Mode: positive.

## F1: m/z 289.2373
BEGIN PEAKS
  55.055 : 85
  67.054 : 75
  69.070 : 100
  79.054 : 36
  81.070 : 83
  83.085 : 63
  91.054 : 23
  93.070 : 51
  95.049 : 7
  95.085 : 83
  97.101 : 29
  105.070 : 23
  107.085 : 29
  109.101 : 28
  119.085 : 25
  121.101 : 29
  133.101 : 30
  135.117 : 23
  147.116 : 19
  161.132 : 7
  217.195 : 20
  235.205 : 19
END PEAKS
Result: Ion C16H33O4+, likely [M+H]+ of C16H32O4; structure open. Energy setting: 27.5.
Peaks: 235.205: C16H27O+ (3 H2O lost) | 217.195: C16H25+ (H8O4 lost) | 147.116: C11H15+ | 135.117: C10H15+ | 133.101: C10H13+ | 121.101: C9H13+ | 119.085: C9H11+ | 109.101: C8H13+ | 107.085: C8H11+ | 105.070: C8H9+ | 97.101: C7H13+ | 95.085: C7H11+ | 95.049: C6H7O+ | 93.070: C7H9+ | 91.054: C7H7+ | 83.085: C6H11+ | 81.070: C6H9+ | 79.054: C6H7+ | 69.070: C5H9+ | 67.054: C5H7+ | 55.055: C4H7+
Structure candidates for C16H32O4 [M+H]+, most likely first: 10,16-dihydroxyhexadecanoic acid, O=C(O)CCCCCCCCC(O)CCCCCCO: 7% | 6,16-dihydroxyhexadecanoic acid, O=C(O)CCCCC(O)CCCCCCCCCCO: 4% | something else: 89%

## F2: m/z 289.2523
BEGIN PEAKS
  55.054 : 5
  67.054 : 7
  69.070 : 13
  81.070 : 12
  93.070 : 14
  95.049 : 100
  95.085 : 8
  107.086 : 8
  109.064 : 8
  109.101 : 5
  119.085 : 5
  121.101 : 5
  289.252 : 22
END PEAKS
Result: Ion formula C20H33O+; adduct and structure open. Energy setting: 27.5.
Peaks: 289.252: C20H33O+ (precursor) | 121.101: C9H13+ | 119.085: C9H11+ | 109.101: C8H13+ | 109.064: C7H9O+ | 107.086: C8H11+ | 95.085: C7H11+ | 95.049: C6H7O+ | 93.070: C7H9+ | 81.070: C6H9+ | 69.070: C5H9+ | 67.054: C5H7+ | 55.054: C4H7+

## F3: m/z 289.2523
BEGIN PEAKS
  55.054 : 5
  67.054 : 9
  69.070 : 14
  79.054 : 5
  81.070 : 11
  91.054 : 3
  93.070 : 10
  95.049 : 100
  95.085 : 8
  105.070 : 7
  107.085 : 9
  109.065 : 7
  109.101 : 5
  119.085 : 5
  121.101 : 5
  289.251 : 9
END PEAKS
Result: Ion formula C20H33O+; adduct and structure open. Energy setting: 27.5.
Peaks: 289.251: C20H33O+ (precursor) | 121.101: C9H13+ | 119.085: C9H11+ | 109.101: C8H13+ | 109.065: C7H9O+ | 107.085: C8H11+ | 105.070: C8H9+ | 95.085: C7H11+ | 95.049: C6H7O+ | 93.070: C7H9+ | 81.070: C6H9+ | 79.054: C6H7+ | 69.070: C5H9+ | 67.054: C5H7+ | 55.054: C4H7+

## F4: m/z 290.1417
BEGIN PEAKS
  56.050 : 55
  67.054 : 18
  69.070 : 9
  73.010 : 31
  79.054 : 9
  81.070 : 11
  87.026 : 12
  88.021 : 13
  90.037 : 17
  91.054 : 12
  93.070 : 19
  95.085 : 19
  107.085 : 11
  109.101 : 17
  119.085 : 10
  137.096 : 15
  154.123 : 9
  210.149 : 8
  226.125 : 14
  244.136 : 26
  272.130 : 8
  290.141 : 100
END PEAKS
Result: Ion formula C13H24NO4S+; adduct and structure open. Class: Carboxylic acids and derivatives. Energy setting: 27.5.
Peaks: 290.141: C13H24NO4S+ (precursor) | 272.130: C13H22NO3S+ (H2O lost) | 244.136: C12H22NO2S+ (CH2O2 lost) | 226.125: C12H20NOS+ (CH2O2 + H2O lost) | 210.149: C12H20NO2+ (CH4O2S lost) | 154.123: C9H16NO+ | 137.096: C9H13O+ | 119.085: C9H11+ | 109.101: C8H13+ | 107.085: C8H11+ | 95.085: C7H11+ | 93.070: C7H9+ | 91.054: C7H7+ | 90.037: C3H8NS+ | 88.021: C3H6NS+ | 87.026: C4H7S+ | 81.070: C6H9+ | 79.054: C6H7+ | 73.010: C3H5S+ | 69.070: C5H9+ | 67.054: C5H7+ | 56.050: C3H6N+
Structure candidates for C13H23NO4S [M+H]+, most likely first: O=C(O)CCCCCCCC1NC(C(=O)O)CCS1 (in silico): 15% | O=C(O)CCCCCC=CCNC(CCS)C(=O)O (in silico): 7% | something else: 78%

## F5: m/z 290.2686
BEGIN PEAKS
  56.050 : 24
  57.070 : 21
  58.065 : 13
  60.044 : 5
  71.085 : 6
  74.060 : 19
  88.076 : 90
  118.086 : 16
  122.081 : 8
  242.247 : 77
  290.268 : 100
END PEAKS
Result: Ion formula C16H36NO3+; adduct and structure open. Class: Organonitrogen compounds. Energy setting: 27.5.
Peaks: 290.268: C16H36NO3+ (precursor) | 242.247: C15H32NO+ (CH4O2 lost) | 122.081: C4H12NO3+ | 118.086: C5H12NO2+ | 88.076: C4H10NO+ | 74.060: C3H8NO+ | 71.085: C5H11+ | 60.044: C2H6NO+ | 58.065: C3H8N+ | 57.070: C4H9+ | 56.050: C3H6N+

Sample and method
Organism listed for the study: Triticum aestivum
Acquired on: Q Exactive
Project: Reference metabolome of Triticum aestivum, several tissues, redundant spectra removed
